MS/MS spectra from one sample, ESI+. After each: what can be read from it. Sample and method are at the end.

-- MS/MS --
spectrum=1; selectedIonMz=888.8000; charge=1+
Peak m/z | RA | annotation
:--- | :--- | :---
870.8519 | 3 | 
632.6278 | 5 | C42H82NO2+
617.5469 | 6 | C40H73O4+
603.5312 | 42 | C39H71O4+
589.5154 | 100 | C38H69O4+
575.4988 | 6 | C37H67O4+
339.2877 | 4 | C21H39O3+
265.2506 | 16 | C18H33O+
251.2355 | 7 | C17H31O+
247.2402 | 4 | 
163.1472 | 3 | 
151.1470 | 3 | 
149.1313 | 5 | C11H17+
137.1315 | 3 | 
135.1158 | 12 | C10H15+
123.1161 | 6 | C9H15+
121.1004 | 12 | C9H13+
111.1162 | 5 | C8H15+
109.1005 | 9 | C8H13+
97.1006 | 8 | C7H13+
95.0850 | 15 | C7H11+
93.0694 | 3 | 
triacylglycerol; TG 53:3; C56H102O6; [M+NH4]+. Sum composition; the individual chains are not resolved. tR 70.7 min.

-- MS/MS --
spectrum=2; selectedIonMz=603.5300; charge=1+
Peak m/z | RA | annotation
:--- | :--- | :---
603.5308 | 100 | C39H71O4+ precursor
339.2882 | 1 | C21H39O3+
265.2510 | 19 | C18H33O+
247.2404 | 7 | C18H31+
177.1625 | 1 | C13H21+
165.1628 | 3 | C12H21+
163.1472 | 2 | C12H19+
153.1262 | 1 | C10H17O+
151.1471 | 2 | C11H19+
149.1315 | 5 | C11H17+
139.1108 | 1 | C9H15O+
137.1316 | 2 | C10H17+
135.1159 | 10 | C10H15+
125.1317 | 1 | C9H17+
123.1161 | 5 | C9H15+
121.1004 | 9 | C9H13+
111.1162 | 5 | C8H15+
109.1006 | 10 | C8H13+
107.0848 | 2 | C8H11+
97.1007 | 8 | C7H13+
95.0850 | 14 | C7H11+
93.0694 | 2 | C7H9+
Composition C39H71O4+; not identified further. Class: Glycerolipids. Estimated probability 1.00. tR 70.8 min.

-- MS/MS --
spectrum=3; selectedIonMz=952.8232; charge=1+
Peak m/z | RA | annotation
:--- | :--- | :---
655.5635 | 47 | C43H75O4+
653.5467 | 100 | C43H73O4+
629.5455 | 44 | C41H73O4+
627.5317 | 66 | C41H71O4+
603.5316 | 36 | C39H71O4+
601.5157 | 40 | C39H69O4+
339.2878 | 25 | C21H39O3+
265.2510 | 28 | C18H33O+
163.1473 | 12 | C12H19+
149.1316 | 21 | C11H17+
147.1160 | 13 | C11H15+
135.1161 | 34 | C10H15+
133.1005 | 14 | C10H13+
123.1162 | 21 | C9H15+
121.1005 | 43 | C9H13+
109.1007 | 45 | C8H13+
107.0850 | 24 | C8H11+
105.0694 | 14 | C8H9+
97.1008 | 19 | C7H13+
95.0851 | 61 | C7H11+
93.0694 | 24 | C7H9+
91.0539 | 14 | C7H7+
triacylglycerol; TG 58:6; C61H106O6; [M+NH4]+. tR 70.8 min.

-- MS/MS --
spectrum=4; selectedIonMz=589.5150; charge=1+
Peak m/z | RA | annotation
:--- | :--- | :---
589.5156 | 100 | C38H69O4+ precursor
265.2511 | 22 | C18H33O+
251.2353 | 23 | C17H31O+
247.2403 | 10 | C18H31+
233.2249 | 13 | C17H29+
165.1629 | 7 | C12H21+
163.1472 | 11 | C12H19+
153.1262 | 6 | C10H17O+
151.1473 | 11 | C11H19+
149.1316 | 28 | C11H17+
139.1108 | 9 | C9H15O+
137.1316 | 13 | C10H17+
135.1160 | 55 | C10H15+
123.1161 | 23 | C9H15+
121.1005 | 57 | C9H13+
111.1162 | 20 | C8H15+
111.0799 | 6 | C7H11O+
109.1006 | 52 | C8H13+
107.0850 | 18 | C8H11+
97.1007 | 53 | C7H13+
95.0851 | 81 | C7H11+
93.0695 | 16 | C7H9+
Ion C38H69O4+, likely [M+H-H2O]+ of C38H70O5; structure open. Class: Glycerolipids. Estimated probability 0.94. tR 70.9 min.

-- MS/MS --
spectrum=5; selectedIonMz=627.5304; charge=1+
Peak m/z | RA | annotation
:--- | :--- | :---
627.5315 | 100 | C41H71O4+ precursor
339.2874 | 26 | C21H39O3+
289.2507 | 12 | C20H33O+
271.2399 | 10 | C20H31+
265.2511 | 9 | C18H33O+
177.1627 | 8 | C13H21+
163.1472 | 8 | C12H19+
149.1315 | 12 | C11H17+
137.1315 | 7 | C10H17+
135.1159 | 22 | C10H15+
133.1004 | 6 | C10H13+
123.1161 | 14 | C9H15+
121.1004 | 27 | C9H13+
119.0849 | 6 | C9H11+
111.1163 | 7 | C8H15+
109.1006 | 24 | C8H13+
107.0849 | 16 | C8H11+
105.0693 | 6 | C8H9+
97.1007 | 14 | C7H13+
95.0850 | 37 | C7H11+
93.0694 | 18 | C7H9+
91.0538 | 5 | C7H7+
Ion C41H71O4+, likely [M+H-H2O]+ of C41H72O5; structure open. Class: Glycerolipids. Estimated probability 0.98. tR 70.9 min.

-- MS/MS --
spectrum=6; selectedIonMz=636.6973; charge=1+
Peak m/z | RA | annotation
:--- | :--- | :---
636.6984 | 100 | C43H90NO+ precursor
618.6883 | 10 | C43H88N+ (H2O lost)
380.4227 | 2 | 
356.3866 | 44 | C23H50NO+
352.3916 | 18 | C24H50N+
338.3762 | 9 | C23H48N+
328.3553 | 6 | C21H46NO+
324.3604 | 5 | C22H46N+
300.3243 | 58 | C19H42NO+
296.3294 | 21 | C20H42N+
282.3139 | 8 | C19H40N+
Tentative composition C43H90NO+. Estimated probability 0.66. tR 71.0 min.

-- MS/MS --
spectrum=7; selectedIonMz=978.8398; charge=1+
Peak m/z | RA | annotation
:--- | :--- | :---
655.5619 | 15 | C43H75O4+
609.6712 | 23 | 
608.6664 | 39 | C41H86NO+
339.2878 | 21 | C21H39O3+
205.1940 | 18 | C15H25+
173.1316 | 16 | C13H17+
159.1160 | 23 | C12H15+
149.1317 | 25 | C11H17+
145.1003 | 20 | C11H13+
135.1160 | 57 | C10H15+
133.1004 | 29 | C10H13+
131.0847 | 25 | C10H11+
123.1162 | 23 | C9H15+
121.1005 | 83 | C9H13+
119.0849 | 29 | C9H11+
109.1006 | 56 | C8H13+
107.0850 | 63 | C8H11+
105.0693 | 34 | C8H9+
97.1007 | 27 | C7H13+
95.0851 | 100 | C7H11+
93.0694 | 83 | C7H9+
91.0538 | 43 | C7H7+
Tentative composition C63H112NO6+. Class: Glycerolipids. Estimated probability 0.65. tR 71.3 min.

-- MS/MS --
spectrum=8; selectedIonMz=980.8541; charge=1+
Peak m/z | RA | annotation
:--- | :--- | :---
683.5930 | 12 | C45H79O4+
681.5774 | 84 | C45H77O4+
655.5619 | 100 | C43H75O4+
629.5460 | 91 | C41H73O4+
339.2871 | 14 | C21H39O3+
317.2818 | 20 | C22H37O+
299.2714 | 13 | C22H35+
291.2665 | 17 | C20H35O+
265.2509 | 23 | C18H33O+
205.1938 | 13 | C15H25+
149.1315 | 18 | C11H17+
135.1158 | 34 | C10H15+
133.1004 | 13 | C10H13+
123.1160 | 21 | C9H15+
121.1003 | 42 | C9H13+
119.0847 | 11 | C9H11+
109.1005 | 40 | C8H13+
107.0849 | 20 | C8H11+
105.0692 | 15 | C8H9+
97.1006 | 18 | C7H13+
95.0850 | 62 | C7H11+
93.0694 | 24 | C7H9+
Level 3: TG 60:6 | C63H110O6 | [M+NH4]+. Sum composition; the individual chains are not resolved. tR 71.5 min.

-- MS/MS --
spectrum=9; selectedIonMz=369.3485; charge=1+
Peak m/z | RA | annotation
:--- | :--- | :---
369.3498 | 100 | C27H45+ precursor
259.2404 | 16 | C19H31+
257.2249 | 11 | C19H29+
243.2094 | 15 | C18H27+
215.1781 | 18 | C16H23+
203.1783 | 11 | C15H23+
201.1625 | 9 | C15H21+
189.1626 | 13 | C14H21+
175.1471 | 22 | C13H19+
163.1472 | 11 | C12H19+
161.1315 | 50 | C12H17+
149.1316 | 22 | C11H17+
147.1160 | 59 | C11H15+
135.1160 | 39 | C10H15+
133.1004 | 14 | C10H13+
123.1162 | 17 | C9H15+
121.1005 | 16 | C9H13+
119.0849 | 10 | C9H11+
109.1006 | 38 | C8H13+
107.0850 | 12 | C8H11+
97.1007 | 11 | C7H13+
95.0851 | 30 | C7H11+
Composition C27H45+; not identified further. Class: Steroids and steroid derivatives. Estimated probability 1.00. tR 71.5 min.

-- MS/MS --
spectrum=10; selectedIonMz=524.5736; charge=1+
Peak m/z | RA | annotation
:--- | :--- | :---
524.5733 | 100 | C35H74NO+ precursor
506.5630 | 15 | C35H72N+ (H2O lost)
436.4853 | 11 | C30H62N+ (C5H12O lost)
394.4388 | 3 | 
352.3914 | 5 | C24H50N+
300.3240 | 5 | C19H42NO+
296.3293 | 34 | C20H42N+
286.3084 | 3 | 
282.3139 | 80 | C19H40N+
272.2934 | 4 | C17H38NO+
268.2984 | 35 | C18H38N+
Ion C35H74NO+, likely [M+H]+ of C35H73NO; structure open. Class: Organonitrogen compounds. Estimated probability 0.95. tR 71.7 min.
Candidates for C35H73NO [M+H]+, with the chance of each: CCCCCCCCCCCCCCCCCC[NH+]([O-])CCCCCCCCCCCCCCCCC (in silico) (0.12); not listed (0.88)

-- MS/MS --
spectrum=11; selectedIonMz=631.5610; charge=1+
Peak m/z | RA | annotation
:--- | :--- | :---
631.5634 | 100 | C41H75O4+ precursor
293.2823 | 19 | C20H37O+
275.2718 | 6 | C20H35+
265.2511 | 18 | C18H33O+
247.2404 | 7 | C18H31+
177.1628 | 3 | C13H21+
165.1627 | 4 | C12H21+
163.1472 | 6 | C12H19+
151.1471 | 5 | C11H19+
149.1316 | 12 | C11H17+
137.1316 | 7 | C10H17+
135.1160 | 23 | C10H15+
125.1318 | 3 | C9H17+
123.1161 | 15 | C9H15+
121.1005 | 23 | C9H13+
113.0955 | 3 | C7H13O+
111.1163 | 15 | C8H15+
109.1006 | 32 | C8H13+
107.0850 | 7 | C8H11+
97.1007 | 30 | C7H13+
95.0851 | 45 | C7H11+
93.0695 | 6 | C7H9+
Composition C41H75O4+; not identified further. Class: Glycerolipids. Estimated probability 0.99. tR 71.7 min.

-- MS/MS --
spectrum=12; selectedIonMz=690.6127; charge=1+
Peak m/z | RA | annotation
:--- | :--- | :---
681.3979 | 5 | 
673.6745 | 60 | 
672.8619 | 60 | 
672.1997 | 18 | 
662.9084 | 10 | 
662.0107 | 7 | 
661.0981 | 6 | 
648.8885 | 6 | 
646.8116 | 4 | 
644.7210 | 8 | 
632.6676 | 11 | 
630.7153 | 10 | 
603.5821 | 5 | C44H75+ (C3H5NO2 lost)
590.6545 | 6 | 
560.7394 | 5 | 
549.6050 | 20 | 
480.6973 | 4 | 
447.4823 | 4 | 
369.3505 | 100 | C27H45+
366.3194 | 9 | 
356.4254 | 5 | 
184.1096 | 5 | 
Lipid: CE 20:4 (C47H76O2, [M+NH4]+). tR 72.0 min.

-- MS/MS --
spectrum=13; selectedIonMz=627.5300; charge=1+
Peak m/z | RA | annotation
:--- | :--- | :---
627.5303 | 100 | C41H71O4+ precursor
393.2957 | 4 | C24H41O4+
339.2874 | 46 | C21H39O3+
271.2405 | 7 | C20H31+
265.2511 | 10 | C18H33O+
247.2397 | 3 | C18H31+
205.1933 | 8 | C15H25+
177.1627 | 3 | C13H21+
149.1315 | 5 | C11H17+
137.1313 | 4 | C10H17+
135.1160 | 13 | C10H15+
131.0843 | 3 | C10H11+
123.1161 | 7 | C9H15+
121.1005 | 16 | C9H13+
119.0854 | 4 | C9H11+
111.1162 | 4 | C8H15+
109.1006 | 11 | C8H13+
107.0850 | 9 | C8H11+
97.1007 | 8 | C7H13+
95.0851 | 17 | C7H11+
93.0694 | 12 | C7H9+
91.0537 | 3 | C7H7+
Ion C41H71O4+, likely [M+H-H2O]+ of C41H72O5; structure open. Class: Glycerolipids. Estimated probability 0.95. tR 72.0 min.

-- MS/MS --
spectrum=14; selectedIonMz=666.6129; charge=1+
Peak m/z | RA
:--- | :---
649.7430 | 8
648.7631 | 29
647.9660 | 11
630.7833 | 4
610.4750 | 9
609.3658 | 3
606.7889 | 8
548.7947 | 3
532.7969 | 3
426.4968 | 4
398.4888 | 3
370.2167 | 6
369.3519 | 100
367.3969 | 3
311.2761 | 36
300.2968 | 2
[M+NH4]+ of CE 18:2, C45H76O2 (rule-based lipid annotation). tR 72.1 min.

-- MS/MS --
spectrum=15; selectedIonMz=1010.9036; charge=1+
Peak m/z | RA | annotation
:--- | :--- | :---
711.6227 | 100 | C47H83O4+
685.6083 | 53 | C45H81O4+
683.5943 | 41 | C45H79O4+
659.5930 | 38 | C43H79O4+
657.5773 | 20 | C43H77O4+
655.5641 | 29 | C43H75O4+
631.5640 | 18 | C41H75O4+
629.5467 | 26 | C41H73O4+
603.5316 | 27 | C39H71O4+
339.2875 | 12 | C21H39O3+
265.2504 | 25 | C18H33O+
205.1940 | 12 | C15H25+
149.1311 | 16 | C11H17+
135.1159 | 33 | C10H15+
123.1162 | 24 | C9H15+
121.1003 | 32 | C9H13+
111.1157 | 18 | C8H15+
109.1004 | 43 | C8H13+
107.0847 | 20 | C8H11+
97.1006 | 32 | C7H13+
95.0850 | 68 | C7H11+
93.0695 | 17 | C7H9+
Level 3: TG 62:5 | C65H116O6 | [M+NH4]+. tR 72.5 min.

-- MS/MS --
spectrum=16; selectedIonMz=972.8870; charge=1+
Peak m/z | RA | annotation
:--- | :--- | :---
701.6391 | 3 | 
687.6242 | 4 | C45H83O4+
673.6097 | 100 | C44H81O4+
659.5950 | 8 | C43H79O4+
645.5779 | 8 | C42H77O4+
631.5614 | 4 | C41H75O4+
617.5466 | 9 | C40H73O4+
603.5317 | 50 | C39H71O4+
589.5147 | 4 | 
339.2868 | 3 | 
335.3293 | 8 | C23H43O+
265.2512 | 18 | C18H33O+
247.2403 | 6 | C18H31+
163.1471 | 3 | 
149.1318 | 4 | C11H17+
135.1161 | 9 | C10H15+
123.1161 | 6 | C9H15+
121.1005 | 9 | C9H13+
111.1162 | 6 | C8H15+
109.1006 | 11 | C8H13+
97.1007 | 12 | C7H13+
95.0851 | 17 | C7H11+
Level 3: TG 59:3 | C62H114O6 | [M+NH4]+. tR 72.6 min.

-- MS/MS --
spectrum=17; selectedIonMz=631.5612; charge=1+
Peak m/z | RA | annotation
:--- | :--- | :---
631.5625 | 100 | C41H75O4+ precursor
293.2823 | 16 | C20H37O+
275.2712 | 4 | C20H35+
265.2514 | 13 | C18H33O+
264.2673 | 6 | 
247.2398 | 6 | C18H31+
165.1624 | 5 | C12H21+
163.1471 | 5 | C12H19+
151.1472 | 6 | C11H19+
149.1315 | 14 | C11H17+
139.1110 | 3 | C9H15O+
137.1316 | 8 | C10H17+
135.1160 | 21 | C10H15+
123.1162 | 20 | C9H15+
121.1005 | 21 | C9H13+
113.0956 | 4 | C7H13O+
111.1162 | 14 | C8H15+
109.1006 | 37 | C8H13+
107.0849 | 9 | C8H11+
97.1007 | 31 | C7H13+
95.0851 | 52 | C7H11+
93.0694 | 8 | C7H9+
Tentative composition C41H75O4+. tR 72.7 min.

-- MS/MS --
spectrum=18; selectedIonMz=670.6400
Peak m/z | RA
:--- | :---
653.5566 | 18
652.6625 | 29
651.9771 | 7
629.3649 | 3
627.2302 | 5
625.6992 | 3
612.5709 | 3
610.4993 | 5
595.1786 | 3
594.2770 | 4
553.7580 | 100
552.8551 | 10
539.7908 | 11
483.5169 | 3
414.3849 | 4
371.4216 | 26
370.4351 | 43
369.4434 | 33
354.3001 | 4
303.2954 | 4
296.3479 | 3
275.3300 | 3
No confident match or formula. tR 72.8 min.

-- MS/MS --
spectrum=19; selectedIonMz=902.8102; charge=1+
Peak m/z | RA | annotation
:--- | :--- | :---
631.5609 | 2 | 
629.5469 | 4 | C41H73O4+
605.5457 | 3 | 
603.5316 | 100 | C39H71O4+
601.5161 | 3 | 
577.5162 | 5 | C37H69O4+
339.2870 | 5 | C21H39O3+
265.2510 | 18 | C18H33O+
247.2406 | 6 | C18H31+
165.1629 | 2 | 
163.1470 | 3 | 
151.1476 | 2 | 
149.1315 | 5 | C11H17+
137.1317 | 2 | 
135.1159 | 9 | C10H15+
123.1161 | 5 | C9H15+
121.1005 | 8 | C9H13+
111.1164 | 4 | C8H15+
109.1005 | 9 | C8H13+
107.0851 | 3 | 
97.1007 | 9 | C7H13+
95.0850 | 14 | C7H11+
Level 3: TG 54:3 | C57H104O6 | [M+NH4]+. tR 73.3 min.

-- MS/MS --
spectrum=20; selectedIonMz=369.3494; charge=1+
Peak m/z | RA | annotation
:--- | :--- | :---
369.3495 | 100 | C27H45+ precursor
287.2717 | 4 | C21H35+ (C6H10 lost)
273.2556 | 3 | C20H33+ (C7H12 lost)
259.2403 | 6 | C19H31+
257.2250 | 5 | C19H29+
243.2090 | 6 | C18H27+
233.2248 | 4 | C17H29+
229.1938 | 3 | C17H25+
215.1780 | 5 | C16H23+
203.1781 | 4 | C15H23+
189.1625 | 5 | C14H21+
175.1470 | 6 | C13H19+
163.1471 | 3 | C12H19+
161.1315 | 14 | C12H17+
149.1315 | 6 | C11H17+
147.1159 | 13 | C11H15+
135.1160 | 11 | C10H15+
133.1003 | 3 | C10H13+
123.1161 | 4 | C9H15+
121.1004 | 3 | C9H13+
109.1006 | 8 | C8H13+
95.0850 | 6 | C7H11+
Composition C27H45+; not identified further. Class: Steroids and steroid derivatives. Estimated probability 1.00. tR 73.5 min.

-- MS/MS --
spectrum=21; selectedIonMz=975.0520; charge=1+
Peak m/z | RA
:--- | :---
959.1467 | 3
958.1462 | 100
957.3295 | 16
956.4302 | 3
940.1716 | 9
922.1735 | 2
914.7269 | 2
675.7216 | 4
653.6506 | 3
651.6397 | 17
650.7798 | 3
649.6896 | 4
Unassigned. tR 74.6 min.

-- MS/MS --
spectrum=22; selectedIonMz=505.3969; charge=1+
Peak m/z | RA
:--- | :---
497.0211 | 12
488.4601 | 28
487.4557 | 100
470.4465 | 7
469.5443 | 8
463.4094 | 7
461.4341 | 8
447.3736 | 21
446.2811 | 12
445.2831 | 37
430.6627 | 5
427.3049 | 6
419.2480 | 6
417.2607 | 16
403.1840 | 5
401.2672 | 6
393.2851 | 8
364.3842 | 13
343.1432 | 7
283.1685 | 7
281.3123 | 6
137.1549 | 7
Unknown. tR 76.0 min.

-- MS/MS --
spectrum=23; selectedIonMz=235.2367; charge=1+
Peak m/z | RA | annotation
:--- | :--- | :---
217.1940 | 2 | 
207.0791 | 4 | 
179.1057 | 4 | 
118.1220 | 100 | C6H16NO+
105.0330 | 5 | 
Composition C12H31N2O2+; not identified further. Estimated probability 0.97. tR 78.1 min.

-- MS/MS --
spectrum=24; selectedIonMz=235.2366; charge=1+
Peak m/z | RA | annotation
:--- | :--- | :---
217.1930 | 2 | 
207.0789 | 6 | 
179.1055 | 7 | 
132.1375 | 2 | 
118.1220 | 100 | C6H16NO+
105.0329 | 6 | 
95.0850 | 2 | 
Composition C12H31N2O2+; not identified further. Estimated probability 0.97. tR 79.3 min.

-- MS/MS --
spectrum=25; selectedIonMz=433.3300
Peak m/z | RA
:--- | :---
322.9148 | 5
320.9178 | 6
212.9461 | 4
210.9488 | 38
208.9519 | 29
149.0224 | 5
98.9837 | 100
Unknown. tR 80.9 min.

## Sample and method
Organism or sample type: Homo sapiens
Instrument: LTQ Orbitrap Velos
Preparation in this study: MPLEx chloroform/methanol extraction of cells; lipid (organic) phase dried and analysed by reversed-phase LC-MS/MS on LTQ Orbitrap Velos, positive mode, HSS T3 column.
Method: lipidomics, positive mode, LC-MS/MS, LTQ Orbitrap Velos
Material: primary human airway epithelial cells
Treatment: icMERS-CoV infection
Extract: MPLEx chloroform/methanol, lipid phase
Time: 48 h
Title: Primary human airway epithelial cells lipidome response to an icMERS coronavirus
